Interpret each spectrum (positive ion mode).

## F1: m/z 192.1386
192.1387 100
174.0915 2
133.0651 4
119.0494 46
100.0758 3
Ion formula C12H18NO+; adduct and structure open. Class: Benzene and substituted derivatives. RT 1.9 min.
Annotated peaks: 100.0758 = C5H10NO+ (loss of C7H8); 119.0494 = C8H7O+ (loss of C4H11N); 133.0651 = C9H9O+ (loss of C3H9N); 192.1387 = C12H18NO+ (precursor)

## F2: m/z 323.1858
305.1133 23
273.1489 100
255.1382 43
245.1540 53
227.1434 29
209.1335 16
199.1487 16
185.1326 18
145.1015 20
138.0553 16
Ion formula C18H27O5+; adduct and structure open. RT 1.9 min.
Annotated peaks: 185.1326 = C14H17+; 199.1487 = C15H19+; 209.1335 = C16H17+; 227.1434 = C16H19O+ (loss of C2H8O4); 245.1540 = C16H21O2+ (loss of C2H6O3); 255.1382 = C17H19O2+ (loss of CH8O3); 273.1489 = C17H21O3+ (loss of CH6O2)

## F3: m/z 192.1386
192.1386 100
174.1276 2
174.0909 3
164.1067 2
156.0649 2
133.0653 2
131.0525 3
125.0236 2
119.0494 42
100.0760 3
Ion formula C12H18NO+; adduct and structure open. RT 2.3 min.
Annotated peaks: 100.0760 = C5H10NO+ (loss of C7H8); 119.0494 = C8H7O+ (loss of C4H11N); 133.0653 = C9H9O+ (loss of C3H9N); 164.1067 = C10H14NO+ (loss of C2H4); 174.1276 = C12H16N+ (loss of H2O); 192.1386 = C12H18NO+ (precursor)

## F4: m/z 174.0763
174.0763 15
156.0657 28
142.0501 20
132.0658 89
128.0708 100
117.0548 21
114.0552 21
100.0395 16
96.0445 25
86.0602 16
C7H12NO4+; most likely C7H11NO4 as [M+H]+. No structure assigned. RT 1.6 min.
Annotated peaks: 86.0602 = C4H8NO+ (loss of C3H4O3); 96.0445 = C5H6NO+ (loss of C2H6O3); 100.0395 = C4H6NO2+ (loss of C3H6O2); 114.0552 = C5H8NO2+ (loss of C2H4O2); 117.0548 = C5H9O3+ (loss of C2H3NO); 128.0708 = C6H10NO2+ (loss of CH2O2); 132.0658 = C5H10NO3+ (loss of C2H2O); 142.0501 = C6H8NO3+ (loss of CH4O); 156.0657 = C7H10NO3+ (loss of H2O); 174.0763 = C7H12NO4+ (precursor)

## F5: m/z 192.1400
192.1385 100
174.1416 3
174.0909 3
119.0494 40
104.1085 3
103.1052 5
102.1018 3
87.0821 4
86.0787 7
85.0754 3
Ion formula C12H18NO+; adduct and structure open. Class: Benzene and substituted derivatives. RT 2.1 min.
Annotated peaks: 119.0494 = C8H7O+ (loss of C4H11N); 192.1385 = C12H18NO+ (precursor)

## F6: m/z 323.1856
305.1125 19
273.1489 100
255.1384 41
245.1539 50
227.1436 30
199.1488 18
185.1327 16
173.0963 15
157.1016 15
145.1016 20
Ion formula C18H27O5+; adduct and structure open. RT 1.8 min.
Annotated peaks: 157.1016 = C12H13+; 173.0963 = C12H13O+; 185.1327 = C14H17+; 199.1488 = C15H19+; 227.1436 = C16H19O+ (loss of C2H8O4); 245.1539 = C16H21O2+ (loss of C2H6O3); 255.1384 = C17H19O2+ (loss of CH8O3); 273.1489 = C17H21O3+ (loss of CH6O2)

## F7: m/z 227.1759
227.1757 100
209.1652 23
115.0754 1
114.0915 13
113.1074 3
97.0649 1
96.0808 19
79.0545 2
Ion formula C12H23N2O2+; adduct and structure open. RT 2.4 min.
Annotated peaks: 79.0545 = C6H7+; 96.0808 = C6H10N+; 113.1074 = C6H13N2+; 114.0915 = C6H12NO+; 209.1652 = C12H21N2O+ (loss of H2O); 227.1757 = C12H23N2O2+ (precursor)

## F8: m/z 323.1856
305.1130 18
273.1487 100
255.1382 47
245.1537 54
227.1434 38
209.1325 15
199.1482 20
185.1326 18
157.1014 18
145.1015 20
C18H27O5+; most likely C18H26O5 as [M+H]+. No structure assigned. RT 1.6 min.
Annotated peaks: 157.1014 = C12H13+; 185.1326 = C14H17+; 199.1482 = C15H19+; 209.1325 = C16H17+; 227.1434 = C16H19O+ (loss of C2H8O4); 245.1537 = C16H21O2+ (loss of C2H6O3); 255.1382 = C17H19O2+ (loss of CH8O3); 273.1487 = C17H21O3+ (loss of CH6O2)

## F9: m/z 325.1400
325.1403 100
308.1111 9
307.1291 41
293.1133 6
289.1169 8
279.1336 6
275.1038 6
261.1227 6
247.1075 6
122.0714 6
Ion formula C15H21N2O6+; adduct and structure open. RT 2.1 min.
Annotated peaks: 247.1075 = C13H15N2O3+ (loss of C2H6O3); 275.1038 = C14H15N2O4+ (loss of CH6O2); 279.1336 = C14H19N2O4+ (loss of CH2O2); 293.1133 = C14H17N2O5+ (loss of CH4O); 307.1291 = C15H19N2O5+ (loss of H2O); 325.1403 = C15H21N2O6+ (precursor)

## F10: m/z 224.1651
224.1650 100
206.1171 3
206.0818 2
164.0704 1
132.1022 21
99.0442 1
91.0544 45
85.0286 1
Tentative composition C13H22NO2+. RT 2.4 min.
Annotated peaks: 91.0544 = C7H7+; 132.1022 = C6H14NO2+ (loss of C7H8); 224.1650 = C13H22NO2+ (precursor)

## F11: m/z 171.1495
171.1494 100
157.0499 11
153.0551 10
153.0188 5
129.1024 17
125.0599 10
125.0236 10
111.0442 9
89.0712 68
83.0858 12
C9H19N2O+; most likely C9H18N2O as [M+H]+. No structure assigned. RT 1.9 min.
Annotated peaks: 83.0858 = C6H11+ (loss of C3H8N2O); 89.0712 = C3H9N2O+ (loss of C6H10); 129.1024 = C6H13N2O+ (loss of C3H6); 171.1494 = C9H19N2O+ (precursor)

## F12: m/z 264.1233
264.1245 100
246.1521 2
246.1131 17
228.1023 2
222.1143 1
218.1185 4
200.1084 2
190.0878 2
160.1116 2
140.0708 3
Ion formula C14H18NO4+; adduct and structure open. RT 2.1 min.
Annotated peaks: 140.0708 = C7H10NO2+; 160.1116 = C11H14N+; 218.1185 = C13H16NO2+ (loss of CH2O2); 228.1023 = C14H14NO2+ (loss of 2 H2O); 246.1131 = C14H16NO3+ (loss of H2O); 264.1245 = C14H18NO4+ (precursor)

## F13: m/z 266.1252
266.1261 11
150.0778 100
C11H16N5O3+; most likely C11H15N5O3 as [M+H]+. No structure assigned. RT 2.5 min.
Annotated peaks: 150.0778 = C6H8N5+; 266.1261 = C11H16N5O3+ (precursor)

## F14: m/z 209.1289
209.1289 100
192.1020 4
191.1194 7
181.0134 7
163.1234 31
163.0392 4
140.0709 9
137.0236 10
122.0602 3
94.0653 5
Ion formula C11H17N2O2+; adduct and structure open. RT 2.3 min.
Annotated peaks: 94.0653 = C6H8N+; 122.0602 = C7H8NO+ (loss of C4H9NO); 140.0709 = C7H10NO2+ (loss of C4H7N); 163.1234 = C10H15N2+ (loss of CH2O2); 192.1020 = C11H14NO2+ (loss of NH3); 209.1289 = C11H17N2O2+ (precursor)

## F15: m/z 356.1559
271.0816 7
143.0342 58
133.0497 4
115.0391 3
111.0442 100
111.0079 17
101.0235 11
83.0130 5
C13H26NO10+; most likely C13H22O10 as [M+NH4]+. No structure assigned. RT 2.4 min.
Annotated peaks: 83.0130 = C4H3O2+; 101.0235 = C4H5O3+; 111.0079 = C5H3O3+; 111.0442 = C6H7O2+; 143.0342 = C6H7O4+; 271.0816 = C12H15O7+ (loss of CH11NO3)

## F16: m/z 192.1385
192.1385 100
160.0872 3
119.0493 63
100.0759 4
Ion formula C12H18NO+; adduct and structure open. RT 1.6 min.
Annotated peaks: 100.0759 = C5H10NO+ (loss of C7H8); 119.0493 = C8H7O+ (loss of C4H11N); 192.1385 = C12H18NO+ (precursor)

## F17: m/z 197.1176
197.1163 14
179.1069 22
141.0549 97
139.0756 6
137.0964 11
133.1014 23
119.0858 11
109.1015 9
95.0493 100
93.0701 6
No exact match. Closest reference: a known compound, C=CCc1cc(OC)c(O)cc1C ([M+H]+ 179.1067), shifted by +18.0106 (+H2O). Ion formula C11H17O3+. The link is tentative. RT 2.4 min.
Annotated peaks: 93.0701 = C7H9+; 95.0493 = C6H7O+; 109.1015 = C8H13+ (loss of C3H4O3); 119.0858 = C9H11+ (loss of C2H6O3); 133.1014 = C10H13+ (loss of CH2O2 + H2O); 137.0964 = C9H13O+ (loss of C2H4O2); 139.0756 = C8H11O2+ (loss of C3H6O); 141.0549 = C7H9O3+ (loss of C4H8); 179.1069 = C11H15O2+ (loss of H2O); 197.1163 = C11H17O3+ (precursor)

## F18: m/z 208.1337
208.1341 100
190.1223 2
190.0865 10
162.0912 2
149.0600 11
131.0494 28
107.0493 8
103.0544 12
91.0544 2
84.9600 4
Ion formula C12H18NO2+; adduct and structure open. RT 1.9 min.
Annotated peaks: 91.0544 = C7H7+; 103.0544 = C8H7+; 107.0493 = C7H7O+; 131.0494 = C9H7O+ (loss of C3H11NO); 149.0600 = C9H9O2+ (loss of C3H9N); 162.0912 = C10H12NO+ (loss of C2H6O); 190.1223 = C12H16NO+ (loss of H2O); 208.1341 = C12H18NO2+ (precursor)

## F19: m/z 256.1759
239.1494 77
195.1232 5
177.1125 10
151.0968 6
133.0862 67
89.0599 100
[M+NH4]+ of C10H22O6: pentaethylene glycol, OCCOCCOCCOCCOCCO. RT 2.3 min.
Annotated peaks: 89.0599 = C4H9O2+ (*CCOCCO); 133.0862 = C6H13O3+ (*CCOCCOCCO); 151.0968 = C6H15O4+ (*OCCOCCOCCO); 177.1125 = C8H17O4+ (*CCOCCOCCOCCO); 195.1232 = C8H19O5+ (*OCCOCCOCCOCCO); 239.1494 = C10H23O6+ (loss of NH3)
Ranked candidates for C10H22O6 [M+NH4]+: pentaethylene glycol, OCCOCCOCCOCCOCCO: 0.91; not listed: 0.09

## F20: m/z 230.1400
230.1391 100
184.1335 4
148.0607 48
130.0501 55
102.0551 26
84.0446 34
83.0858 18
[M+H]+ of C11H19NO4; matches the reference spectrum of C1CCCCC1NC(CCC(=O)O)C(=O)O. A positional isomer or stereoisomer could give the same spectrum. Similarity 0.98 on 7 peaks. RT 1.9 min.
Annotated peaks: 83.0858 = C6H11+ (*C1CCCCC1); 84.0446 = C4H6NO+; 102.0551 = C4H8NO2+; 130.0501 = C5H8NO3+; 148.0607 = C5H10NO4+ (*NC(CCC(=O)O)C(=O)O); 184.1335 = C10H18NO2+ (loss of CH2O2); 230.1391 = C11H20NO4+ (precursor)

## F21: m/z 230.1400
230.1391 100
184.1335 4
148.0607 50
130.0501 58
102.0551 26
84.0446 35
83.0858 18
Level 2: C11H19NO4 | [M+H]+ | O=C(O)CCC(NC1CCCCC1)C(=O)O. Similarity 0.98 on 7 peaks. RT 1.8 min.
Annotated peaks: 83.0858 = C6H11+ (*C1CCCCC1); 84.0446 = C4H6NO+; 102.0551 = C4H8NO2+; 130.0501 = C5H8NO3+; 148.0607 = C5H10NO4+ (*NC(CCC(=O)O)C(=O)O); 184.1335 = C10H18NO2+ (loss of CH2O2); 230.1391 = C11H20NO4+ (precursor)

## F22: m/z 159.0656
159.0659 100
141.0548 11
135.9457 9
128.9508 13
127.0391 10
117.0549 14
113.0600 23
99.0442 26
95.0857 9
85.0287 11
Ion formula C7H11O4+; adduct and structure open. May be an in-source fragment. RT 2.1 min.
Annotated peaks: 85.0287 = C4H5O2+ (loss of C3H6O2); 99.0442 = C5H7O2+ (loss of C2H4O2); 113.0600 = C6H9O2+ (loss of CH2O2); 117.0549 = C5H9O3+ (loss of C2H2O); 127.0391 = C6H7O3+ (loss of CH4O); 141.0548 = C7H9O3+ (loss of H2O); 159.0659 = C7H11O4+ (precursor)

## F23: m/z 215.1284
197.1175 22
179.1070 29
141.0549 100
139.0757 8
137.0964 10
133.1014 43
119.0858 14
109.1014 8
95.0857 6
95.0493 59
C11H19O4+; most likely C11H18O4 as [M+H]+. No structure assigned. RT 2.5 min.
Annotated peaks: 95.0493 = C6H7O+; 95.0857 = C7H11+; 109.1014 = C8H13+; 119.0858 = C9H11+ (loss of C2H8O4); 133.1014 = C10H13+ (loss of CH6O4); 137.0964 = C9H13O+ (loss of C2H6O3); 139.0757 = C8H11O2+ (loss of C3H8O2); 141.0549 = C7H9O3+ (loss of C4H10O); 179.1070 = C11H15O2+ (loss of 2 H2O); 197.1175 = C11H17O3+ (loss of H2O)

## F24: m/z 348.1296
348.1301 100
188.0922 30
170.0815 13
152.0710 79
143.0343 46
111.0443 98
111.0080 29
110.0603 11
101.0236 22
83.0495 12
Tentative composition C14H22NO9+. RT 2.4 min.
Annotated peaks: 83.0495 = C5H7O+; 101.0236 = C4H5O3+; 110.0603 = C6H8NO+; 111.0080 = C5H3O3+; 111.0443 = C6H7O2+; 143.0343 = C6H7O4+; 152.0710 = C8H10NO2+; 170.0815 = C8H12NO3+; 188.0922 = C8H14NO4+; 348.1301 = C14H22NO9+ (precursor)

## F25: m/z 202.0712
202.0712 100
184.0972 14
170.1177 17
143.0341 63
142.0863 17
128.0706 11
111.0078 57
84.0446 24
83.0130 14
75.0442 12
Ion formula C8H12NO5+; adduct and structure open. RT 1.6 min.
Annotated peaks: 75.0442 = C3H7O2+; 83.0130 = C4H3O2+; 84.0446 = C4H6NO+; 111.0078 = C5H3O3+ (loss of C3H9NO2); 128.0706 = C6H10NO2+ (loss of C2H2O3); 143.0341 = C6H7O4+ (loss of C2H5NO); 202.0712 = C8H12NO5+ (precursor)

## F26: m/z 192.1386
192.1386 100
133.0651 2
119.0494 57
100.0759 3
Ion formula C12H18NO+; adduct and structure open. RT 1.8 min.
Annotated peaks: 100.0759 = C5H10NO+ (loss of C7H8); 119.0494 = C8H7O+ (loss of C4H11N); 133.0651 = C9H9O+ (loss of C3H9N); 192.1386 = C12H18NO+ (precursor)

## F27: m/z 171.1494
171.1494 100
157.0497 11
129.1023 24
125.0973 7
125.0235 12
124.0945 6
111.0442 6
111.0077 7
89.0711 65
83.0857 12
C9H19N2O+; most likely C9H18N2O as [M+H]+. No structure assigned. RT 1.6 min.
Annotated peaks: 83.0857 = C6H11+ (loss of C3H8N2O); 89.0711 = C3H9N2O+ (loss of C6H10); 129.1023 = C6H13N2O+ (loss of C3H6); 171.1494 = C9H19N2O+ (precursor)

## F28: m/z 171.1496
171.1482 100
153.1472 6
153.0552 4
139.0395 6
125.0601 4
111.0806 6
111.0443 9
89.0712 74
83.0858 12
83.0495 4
C9H19N2O+; most likely C9H18N2O as [M+H]+. No structure assigned. RT 2.2 min.
Annotated peaks: 83.0495 = C5H7O+ (loss of C4H12N2); 83.0858 = C6H11+ (loss of C3H8N2O); 89.0712 = C3H9N2O+ (loss of C6H10); 111.0806 = C7H11O+ (loss of C2H8N2); 171.1482 = C9H19N2O+ (precursor)

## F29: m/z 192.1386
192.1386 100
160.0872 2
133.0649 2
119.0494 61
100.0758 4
Ion formula C12H18NO+; adduct and structure open. Class: Benzene and substituted derivatives. RT 1.7 min.
Annotated peaks: 100.0758 = C5H10NO+ (loss of C7H8); 119.0494 = C8H7O+ (loss of C4H11N); 192.1386 = C12H18NO+ (precursor)

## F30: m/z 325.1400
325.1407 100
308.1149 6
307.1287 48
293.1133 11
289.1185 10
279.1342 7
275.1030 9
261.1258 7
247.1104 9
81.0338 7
C15H21N2O6+; most likely C15H20N2O6 as [M+H]+. No structure assigned. RT 2.2 min.
Annotated peaks: 81.0338 = C5H5O+; 275.1030 = C14H15N2O4+ (loss of CH6O2); 279.1342 = C14H19N2O4+ (loss of CH2O2); 289.1185 = C15H17N2O4+ (loss of 2 H2O); 293.1133 = C14H17N2O5+ (loss of CH4O); 307.1287 = C15H19N2O5+ (loss of H2O); 325.1407 = C15H21N2O6+ (precursor)

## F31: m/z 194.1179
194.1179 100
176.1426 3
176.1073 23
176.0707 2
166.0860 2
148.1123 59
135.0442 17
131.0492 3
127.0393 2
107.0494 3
C11H16NO2+; most likely C11H15NO2 as [M+H]+. No structure assigned. Class: Carboxylic acids and derivatives. RT 2.2 min.
Annotated peaks: 107.0494 = C7H7O+ (loss of C4H9NO); 131.0492 = C9H7O+ (loss of C2H9NO); 135.0442 = C8H7O2+ (loss of C3H9N); 148.1123 = C10H14N+ (loss of CH2O2); 176.1073 = C11H14NO+ (loss of H2O); 194.1179 = C11H16NO2+ (precursor)
Ranked candidates for C11H15NO2 [M+H]+: N,N-Dimethyl-phenylalanine, CN(C)C(Cc1ccccc1)C(=O)O: 0.35; not listed: 0.65

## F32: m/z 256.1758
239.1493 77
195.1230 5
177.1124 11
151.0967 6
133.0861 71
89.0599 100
[M+NH4]+ of C10H22O6: pentaethylene glycol, OCCOCCOCCOCCOCCO. RT 2.4 min.
Annotated peaks: 89.0599 = C4H9O2+ (*CCOCCO); 133.0861 = C6H13O3+ (*CCOCCOCCO); 151.0967 = C6H15O4+ (*OCCOCCOCCO); 177.1124 = C8H17O4+ (*CCOCCOCCOCCO); 195.1230 = C8H19O5+ (*OCCOCCOCCOCCO); 239.1493 = C10H23O6+ (loss of NH3)
Ranked candidates for C10H22O6 [M+NH4]+: pentaethylene glycol, OCCOCCOCCOCCOCCO: 0.91; not listed: 0.09

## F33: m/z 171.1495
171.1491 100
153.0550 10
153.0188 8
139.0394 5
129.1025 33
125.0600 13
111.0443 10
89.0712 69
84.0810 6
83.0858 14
C9H19N2O+; most likely C9H18N2O as [M+H]+. No structure assigned. RT 2.0 min.
Annotated peaks: 83.0858 = C6H11+ (loss of C3H8N2O); 84.0810 = C5H10N+ (loss of C4H9NO); 89.0712 = C3H9N2O+ (loss of C6H10); 129.1025 = C6H13N2O+ (loss of C3H6); 171.1491 = C9H19N2O+ (precursor)

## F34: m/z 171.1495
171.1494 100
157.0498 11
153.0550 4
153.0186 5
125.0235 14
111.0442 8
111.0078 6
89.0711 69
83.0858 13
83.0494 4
C9H19N2O+; most likely C9H18N2O as [M+H]+. No structure assigned. RT 1.7 min.
Annotated peaks: 83.0494 = C5H7O+ (loss of C4H12N2); 83.0858 = C6H11+ (loss of C3H8N2O); 89.0711 = C3H9N2O+ (loss of C6H10); 171.1494 = C9H19N2O+ (precursor)

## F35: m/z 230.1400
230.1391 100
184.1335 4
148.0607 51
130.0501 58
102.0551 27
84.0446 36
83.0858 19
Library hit: O=C(O)CCC(NC1CCCCC1)C(=O)O; C11H19NO4; [M+H]+. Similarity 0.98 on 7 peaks. RT 1.7 min.
Annotated peaks: 83.0858 = C6H11+ (*C1CCCCC1); 84.0446 = C4H6NO+; 102.0551 = C4H8NO2+; 130.0501 = C5H8NO3+; 148.0607 = C5H10NO4+ (*NC(CCC(=O)O)C(=O)O); 184.1335 = C10H18NO2+ (loss of CH2O2); 230.1391 = C11H20NO4+ (precursor)

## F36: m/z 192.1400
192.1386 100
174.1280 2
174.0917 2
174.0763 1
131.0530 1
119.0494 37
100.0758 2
Ion formula C12H18NO+; adduct and structure open. RT 2.2 min.
Annotated peaks: 100.0758 = C5H10NO+ (loss of C7H8); 119.0494 = C8H7O+ (loss of C4H11N); 174.1280 = C12H16N+ (loss of H2O); 192.1386 = C12H18NO+ (precursor)

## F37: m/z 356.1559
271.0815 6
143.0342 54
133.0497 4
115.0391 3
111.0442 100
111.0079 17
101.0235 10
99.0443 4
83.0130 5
C13H26NO10+; most likely C13H22O10 as [M+NH4]+. No structure assigned. RT 2.5 min.
Annotated peaks: 83.0130 = C4H3O2+; 101.0235 = C4H5O3+; 111.0079 = C5H3O3+; 111.0442 = C6H7O2+; 143.0342 = C6H7O4+; 271.0815 = C12H15O7+ (loss of CH11NO3)

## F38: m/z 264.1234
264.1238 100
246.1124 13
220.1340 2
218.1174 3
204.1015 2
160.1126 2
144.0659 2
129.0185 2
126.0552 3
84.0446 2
Ion formula C14H18NO4+; adduct and structure open. RT 1.8 min.
Annotated peaks: 84.0446 = C4H6NO+; 126.0552 = C6H8NO2+; 129.0185 = C5H5O4+; 144.0659 = C6H10NO3+; 160.1126 = C11H14N+; 204.1015 = C12H14NO2+ (loss of C2H4O2); 218.1174 = C13H16NO2+ (loss of CH2O2); 220.1340 = C13H18NO2+ (loss of CO2); 246.1124 = C14H16NO3+ (loss of H2O); 264.1238 = C14H18NO4+ (precursor)

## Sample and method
Source given for the study: environmental samples
Acquired on: Q Exactive
Preparation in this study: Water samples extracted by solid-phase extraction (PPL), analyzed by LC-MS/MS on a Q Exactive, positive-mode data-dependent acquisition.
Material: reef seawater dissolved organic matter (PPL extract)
Setting: coral reef, Moorea
Extract: solid-phase extraction (PPL)
Project: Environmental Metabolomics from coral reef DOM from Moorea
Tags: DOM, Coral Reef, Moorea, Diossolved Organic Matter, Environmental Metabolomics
